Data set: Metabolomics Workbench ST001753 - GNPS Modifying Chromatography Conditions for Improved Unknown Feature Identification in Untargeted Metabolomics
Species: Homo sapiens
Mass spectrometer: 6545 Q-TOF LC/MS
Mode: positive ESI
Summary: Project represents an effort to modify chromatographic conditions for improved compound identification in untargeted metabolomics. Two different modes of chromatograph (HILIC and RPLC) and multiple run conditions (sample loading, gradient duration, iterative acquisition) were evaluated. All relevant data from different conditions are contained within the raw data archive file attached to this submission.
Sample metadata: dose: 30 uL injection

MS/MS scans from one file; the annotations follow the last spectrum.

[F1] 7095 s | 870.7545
pic 243.2107 intensité 6 "C18H27+"
pic 261.2210 intensité 19 "C18H29O+"
pic 263.2366 intensité 5 "C18H31O+"
pic 313.2733 intensité 6 "C19H37O3+"
pic 317.2473 intensité 4 "C21H33O2+"
pic 571.4703 intensité 6 "C37H63O4+"
pic 573.4875 intensité 83 "C37H65O4+"
pic 574.4903 intensité 11
pic 575.5035 intensité 100 "C37H67O4+"
pic 576.5060 intensité 14
pic 597.4876 intensité 91 "C39H65O4+"
pic 598.4895 intensité 15
pic 599.5036 intensité 7 "C39H67O4+"
pic 835.7150 intensité 4 "C55H95O5+ (H2O + NH3 lost)"
pic 853.7264 intensité 38 "C55H97O6+ (NH3 lost)"
pic 854.7290 intensité 9
pic 870.7537 intensité 72 "C55H100NO6+ precursor"
[F2] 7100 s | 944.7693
pic 46.0647 intensité 7 "C2H8N+"
pic 57.0692 intensité 6 "C4H9+"
pic 97.1013 intensité 7 "C7H13+"
pic 109.1002 intensité 6 "C8H13+"
pic 121.1009 intensité 15 "C9H13+"
pic 147.1158 intensité 6 "C11H15+"
pic 159.1152 intensité 5
pic 161.1314 intensité 6 "C12H17+"
pic 175.1474 intensité 7 "C13H19+"
pic 199.1476 intensité 5 "C15H19+"
pic 201.1631 intensité 10 "C15H21+"
pic 203.1794 intensité 18 "C15H23+"
pic 225.1639 intensité 5 "C17H21+"
pic 265.1902 intensité 5
pic 267.2112 intensité 6 "C20H27+"
pic 269.2230 intensité 9
pic 285.2225 intensité 12
pic 287.2368 intensité 9 "C20H31O+"
pic 313.2623 intensité 5
pic 339.2894 intensité 21 "C21H39O3+"
pic 361.2742 intensité 5 "C23H37O3+"
pic 521.4575 intensité 19 "C33H61O4+"
pic 549.4843 intensité 6
pic 575.4973 intensité 5
pic 597.4821 intensité 7
pic 599.4999 intensité 22 "C39H67O4+"
pic 623.5015 intensité 53 "C41H67O4+"
pic 624.5055 intensité 6
pic 625.5169 intensité 82 "C41H69O4+"
pic 626.5177 intensité 9
pic 645.4871 intensité 17 "C43H65O4+"
pic 649.5166 intensité 8 "C43H69O4+"
pic 876.7130 intensité 9
pic 927.7382 intensité 22 "C61H99O6+ (NH3 lost)"
pic 928.7344 intensité 7 "C60H98NO6+ (CH4 lost)"
pic 944.7673 intensité 100 "C61H102NO6+ precursor"
[F3] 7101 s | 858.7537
pic 55.0535 intensité 6 "C4H7+"
pic 65.0381 intensité 7 "C5H5+"
pic 67.0549 intensité 5 "C5H7+"
pic 109.1010 intensité 5 "C8H13+"
pic 151.1489 intensité 5 "C11H19+"
pic 261.2195 intensité 5
pic 263.2363 intensité 14 "C18H31O+"
pic 559.4702 intensité 38 "C36H63O4+"
pic 560.4693 intensité 5 "C35H62NO4+"
pic 561.4867 intensité 100 "C36H65O4+"
pic 562.4900 intensité 18
pic 563.5021 intensité 22 "C36H67O4+"
pic 573.4863 intensité 73 "C37H65O4+"
pic 574.4912 intensité 11
pic 575.4971 intensité 16
pic 587.5020 intensité 64 "C38H67O4+"
pic 588.5040 intensité 7
pic 590.5155 intensité 5 "C37H68NO4+"
pic 599.5028 intensité 23 "C39H67O4+"
pic 601.5196 intensité 16 "C39H69O4+"
pic 823.7195 intensité 5 "C54H95O5+ (H2O + NH3 lost)"
pic 841.7255 intensité 17 "C54H97O6+ (NH3 lost)"
pic 842.7324 intensité 5
pic 858.7523 intensité 55 "C54H100NO6+ precursor"
[F4] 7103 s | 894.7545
pic 293.2263 intensité 7 "C22H29+"
pic 311.2374 intensité 15 "C22H31O+"
pic 313.2729 intensité 5 "C19H37O3+"
pic 549.4867 intensité 100 "C35H65O4+"
pic 550.4896 intensité 14
pic 575.4999 intensité 5 "C37H67O4+"
pic 595.4695 intensité 8 "C39H63O4+"
pic 621.4874 intensité 15 "C41H65O4+"
pic 623.5025 intensité 8 "C41H67O4+"
pic 649.5155 intensité 5 "C43H69O4+"
pic 877.7250 intensité 10 "C57H97O6+ (NH3 lost)"
pic 894.7513 intensité 44 "C57H100NO6+ precursor"
[F5] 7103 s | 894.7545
pic 81.0695 intensité 5 "C6H9+"
pic 201.1630 intensité 5 "C15H21+"
pic 293.2264 intensité 8 "C22H29+"
pic 311.2378 intensité 13 "C22H31O+"
pic 549.4867 intensité 100 "C35H65O4+"
pic 550.4894 intensité 13
pic 575.5033 intensité 4 "C37H67O4+"
pic 595.4669 intensité 6
pic 621.4876 intensité 15 "C41H65O4+"
pic 623.5009 intensité 9 "C41H67O4+"
pic 649.5166 intensité 6 "C43H69O4+"
pic 877.7263 intensité 7 "C57H97O6+ (NH3 lost)"
pic 894.7516 intensité 44 "C57H100NO6+ precursor"
[F6] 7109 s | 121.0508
pic 40.0180 intensité 3 "C2H2N+ (C3H3N3 lost)"
pic 43.0294 intensité 4
pic 67.0292 intensité 17 "C3H3N2+ (C2H2N2 lost)"
pic 94.0401 intensité 69 "C4H4N3+ (HCN lost)"
pic 121.0506 intensité 100 "C5H5N4+ precursor"
[F7] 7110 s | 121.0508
pic 52.0190 intensité 4 "C3H2N+ (C2H3N3 lost)"
pic 67.0296 intensité 21 "C3H3N2+ (C2H2N2 lost)"
pic 94.0399 intensité 69 "C4H4N3+ (HCN lost)"
pic 121.0507 intensité 100 "C5H5N4+ precursor"
[F8] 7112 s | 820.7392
pic 521.4563 intensité 100 "C33H61O4+"
pic 522.4592 intensité 12
pic 523.4715 intensité 43 "C33H63O4+"
pic 524.4750 intensité 7
pic 547.4722 intensité 98 "C35H63O4+"
pic 548.4746 intensité 15
pic 549.4871 intensité 36 "C35H65O4+"
pic 550.4883 intensité 6
pic 575.5027 intensité 51 "C37H67O4+"
pic 576.5054 intensité 8
pic 577.5186 intensité 31 "C37H69O4+"
pic 578.5220 intensité 5
pic 603.5328 intensité 12 "C39H71O4+"
pic 820.7368 intensité 30 "C51H98NO6+ precursor"
[F9] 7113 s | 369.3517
pic 55.0540 intensité 11 "C4H7+"
pic 57.0697 intensité 17 "C4H9+"
pic 67.0552 intensité 11
pic 69.0700 intensité 18 "C5H9+"
pic 71.0854 intensité 18 "C5H11+"
pic 81.0696 intensité 61 "C6H9+"
pic 83.0854 intensité 21 "C6H11+"
pic 95.0852 intensité 54 "C7H11+"
pic 97.0995 intensité 10
pic 105.0701 intensité 10 "C8H9+"
pic 107.0849 intensité 9 "C8H11+"
pic 109.1011 intensité 39 "C8H13+"
pic 111.1166 intensité 16 "C8H15+"
pic 121.1005 intensité 9 "C9H13+"
pic 123.1161 intensité 23 "C9H15+"
pic 133.1003 intensité 18 "C10H13+"
pic 135.1169 intensité 38 "C10H15+"
pic 137.1321 intensité 10 "C10H17+"
pic 147.1161 intensité 54 "C11H15+"
pic 149.1319 intensité 26 "C11H17+"
pic 161.1325 intensité 77 "C12H17+"
pic 163.1478 intensité 22 "C12H19+"
pic 175.1481 intensité 39 "C13H19+"
pic 187.1485 intensité 8 "C14H19+"
pic 189.1630 intensité 13 "C14H21+"
pic 201.1655 intensité 11
pic 203.1802 intensité 9
pic 205.1960 intensité 9
pic 215.1796 intensité 14 "C16H23+"
pic 229.1935 intensité 7
pic 233.2263 intensité 16 "C17H29+"
pic 243.2080 intensité 8
pic 257.2247 intensité 9
pic 259.2428 intensité 10 "C19H31+"
pic 287.2738 intensité 14 "C21H35+ (C6H10 lost)"
pic 369.3510 intensité 100 "C27H45+ precursor"
[F10] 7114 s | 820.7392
pic 263.2367 intensité 4 "C18H31O+"
pic 521.4565 intensité 83 "C33H61O4+"
pic 522.4594 intensité 12
pic 523.4724 intensité 49 "C33H63O4+"
pic 524.4750 intensité 8
pic 547.4722 intensité 100 "C35H63O4+"
pic 548.4749 intensité 15
pic 549.4873 intensité 34 "C35H65O4+"
pic 550.4910 intensité 5
pic 575.5033 intensité 56 "C37H67O4+"
pic 576.5062 intensité 10
pic 577.5185 intensité 28 "C37H69O4+"
pic 578.5219 intensité 4
pic 603.5344 intensité 11 "C39H71O4+"
pic 820.7382 intensité 27 "C51H98NO6+ precursor"
[F11] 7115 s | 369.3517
pic 57.0696 intensité 15 "C4H9+"
pic 67.0542 intensité 9 "C5H7+"
pic 69.0699 intensité 17 "C5H9+"
pic 71.0856 intensité 14 "C5H11+"
pic 81.0701 intensité 39 "C6H9+"
pic 83.0852 intensité 33 "C6H11+"
pic 93.0700 intensité 8 "C7H9+"
pic 95.0860 intensité 45 "C7H11+"
pic 97.1015 intensité 8 "C7H13+"
pic 105.0696 intensité 10 "C8H9+"
pic 107.0850 intensité 20 "C8H11+"
pic 109.1004 intensité 42 "C8H13+"
pic 111.1167 intensité 10 "C8H15+"
pic 119.0857 intensité 13 "C9H11+"
pic 121.1006 intensité 24 "C9H13+"
pic 123.1166 intensité 29 "C9H15+"
pic 133.0994 intensité 16
pic 135.1166 intensité 41 "C10H15+"
pic 137.1319 intensité 8 "C10H17+"
pic 147.1171 intensité 79 "C11H15+"
pic 149.1326 intensité 24 "C11H17+"
pic 159.1151 intensité 7
pic 161.1318 intensité 59 "C12H17+"
pic 163.1490 intensité 11
pic 175.1484 intensité 12 "C13H19+"
pic 189.1626 intensité 11 "C14H21+"
pic 193.1961 intensité 12
pic 201.1651 intensité 9
pic 203.1794 intensité 15 "C15H23+"
pic 215.1804 intensité 17
pic 229.1968 intensité 10
pic 233.2285 intensité 7
pic 243.2095 intensité 25 "C18H27+"
pic 247.2427 intensité 11 "C18H31+"
pic 259.2422 intensité 12 "C19H31+"
pic 369.3514 intensité 100 "C27H45+ precursor"
[F12] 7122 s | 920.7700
pic 81.0697 intensité 4 "C6H9+"
pic 95.0852 intensité 5 "C7H11+"
pic 203.1789 intensité 13 "C15H23+"
pic 263.2383 intensité 4
pic 269.2264 intensité 11 "C20H29+"
pic 287.2366 intensité 18 "C20H31O+"
pic 337.2733 intensité 15 "C21H37O3+"
pic 599.5026 intensité 100 "C39H67O4+"
pic 600.5041 intensité 12
pic 601.5185 intensité 7 "C39H69O4+"
pic 623.5042 intensité 42 "C41H67O4+"
pic 624.5060 intensité 6
pic 903.7416 intensité 24 "C59H99O6+ (NH3 lost)"
pic 904.7467 intensité 6
pic 920.7676 intensité 75 "C59H102NO6+ precursor"
[F13] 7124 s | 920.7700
pic 67.0547 intensité 4 "C5H7+"
pic 133.1003 intensité 4 "C10H13+"
pic 203.1790 intensité 13 "C15H23+"
pic 269.2257 intensité 15 "C20H29+"
pic 287.2364 intensité 25 "C20H31O+"
pic 337.2728 intensité 18 "C21H37O3+"
pic 599.5023 intensité 100 "C39H67O4+"
pic 600.5060 intensité 12
pic 601.5175 intensité 7 "C39H69O4+"
pic 623.5021 intensité 48 "C41H67O4+"
pic 624.5044 intensité 7
pic 903.7403 intensité 27 "C59H99O6+ (NH3 lost)"
pic 904.7463 intensité 7
pic 920.7681 intensité 83 "C59H102NO6+ precursor"
[F14] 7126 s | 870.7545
pic 163.1475 intensité 6 "C12H19+"
pic 243.2107 intensité 14 "C18H27+"
pic 261.2212 intensité 23 "C18H29O+"
pic 313.2727 intensité 9 "C19H37O3+"
pic 337.2722 intensité 7 "C21H37O3+"
pic 573.4866 intensité 42 "C37H65O4+"
pic 574.4902 intensité 7
pic 575.5029 intensité 100 "C37H67O4+"
pic 576.5051 intensité 16
pic 597.4866 intensité 55 "C39H65O4+"
pic 598.4901 intensité 9
pic 599.5023 intensité 4 "C39H67O4+"
pic 853.7257 intensité 25 "C55H97O6+ (NH3 lost)"
pic 854.7288 intensité 6
pic 870.7526 intensité 54 "C55H100NO6+ precursor"
[F15] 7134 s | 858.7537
pic 263.2360 intensité 6 "C18H31O+"
pic 559.4719 intensité 10 "C36H63O4+"
pic 561.4865 intensité 100 "C36H65O4+"
pic 562.4899 intensité 10
pic 563.5015 intensité 4 "C36H67O4+"
pic 573.4874 intensité 9 "C37H65O4+"
pic 587.5002 intensité 10 "C38H67O4+"
pic 599.5024 intensité 47 "C39H67O4+"
pic 600.5049 intensité 10
pic 601.5163 intensité 5 "C39H69O4+"
pic 841.7233 intensité 19 "C54H97O6+ (NH3 lost)"
pic 842.7260 intensité 5
pic 858.7526 intensité 31 "C54H100NO6+ precursor"
[F16] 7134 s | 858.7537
pic 95.0857 intensité 5 "C7H11+"
pic 263.2368 intensité 8 "C18H31O+"
pic 559.4705 intensité 7 "C36H63O4+"
pic 561.4865 intensité 100 "C36H65O4+"
pic 562.4886 intensité 12
pic 563.4995 intensité 5
pic 573.4856 intensité 10 "C37H65O4+"
pic 587.5001 intensité 10 "C38H67O4+"
pic 599.5011 intensité 54 "C39H67O4+"
pic 600.5069 intensité 7
pic 601.5176 intensité 4 "C39H69O4+"
pic 841.7244 intensité 15 "C54H97O6+ (NH3 lost)"
pic 842.7247 intensité 5 "C53H96NO6+ (CH4 lost)"
pic 858.7525 intensité 32 "C54H100NO6+ precursor"
[F17] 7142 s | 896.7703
pic 263.2379 intensité 4 "C18H31O+"
pic 597.4858 intensité 5 "C39H65O4+"
pic 599.5020 intensité 100 "C39H67O4+"
pic 600.5041 intensité 12
pic 601.5179 intensité 5 "C39H69O4+"
pic 879.7402 intensité 26 "C57H99O6+ (NH3 lost)"
pic 880.7421 intensité 6
pic 896.7656 intensité 36 "C57H102NO6+ precursor"
[F18] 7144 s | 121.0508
pic 52.0185 intensité 3 "C3H2N+ (C2H3N3 lost)"
pic 67.0294 intensité 17 "C3H3N2+ (C2H2N2 lost)"
pic 94.0399 intensité 56 "C4H4N3+ (HCN lost)"
pic 121.0508 intensité 100 "C5H5N4+ precursor"

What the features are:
F1 (870.7545): Lipid: TG 52:5 (C55H96O6, [M+NH4]+).
F2 (944.7693): Level 3: TG 58:10 | C61H98O6 | [M+NH4]+. Sum composition; the individual chains are not resolved.
F3 (858.7537): [M+NH4]+ of TG 51:4, C54H96O6 (rule-based lipid annotation). Only the total of carbons and double bonds is known.
F4 (894.7545): triacylglycerol; TG 54:7; C57H96O6; [M+NH4]+. Only the total of carbons and double bonds is known.
F5 (894.7545): Level 3: TG 54:7 | C57H96O6 | [M+NH4]+. Only the total of carbons and double bonds is known.
F6 (121.0508): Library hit: Purine; C5H4N4; [M+H]+; c1ncc2nc[nH]c2n1.
F7 (121.0508): C5H4N4, seen as [M+H]+. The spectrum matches Purine, [nH]1cnc2cncnc12 (MSI level 2).
F8 (820.7392): triacylglycerol; TG 48:2; C51H94O6; [M+NH4]+.
F9 (369.3517): The ion is C27H45+.
F10 (820.7392): triacylglycerol; TG 48:2; C51H94O6; [M+NH4]+.
F11 (369.3517): The ion is C27H45+.
F12 (920.7700): [M+NH4]+ of TG 56:8, C59H98O6 (rule-based lipid annotation). Only the total of carbons and double bonds is known.
F13 (920.7700): [M+NH4]+ of TG 56:8, C59H98O6 (rule-based lipid annotation). Sum composition; the individual chains are not resolved.
F14 (870.7545): Lipid: TG 52:5 (C55H96O6, [M+NH4]+). Sum composition; the individual chains are not resolved.
F15 (858.7537): Lipid: TG 51:4 (C54H96O6, [M+NH4]+). Sum composition; the individual chains are not resolved.
F16 (858.7537): [M+NH4]+ of TG 51:4, C54H96O6 (rule-based lipid annotation). Sum composition; the individual chains are not resolved.
F17 (896.7703): Lipid: TG 54:6 (C57H98O6, [M+NH4]+).
F18 (121.0508): [M+H]+, C5H4N4, c1ncc2nc[nH]c2n1, Purine [level 2]
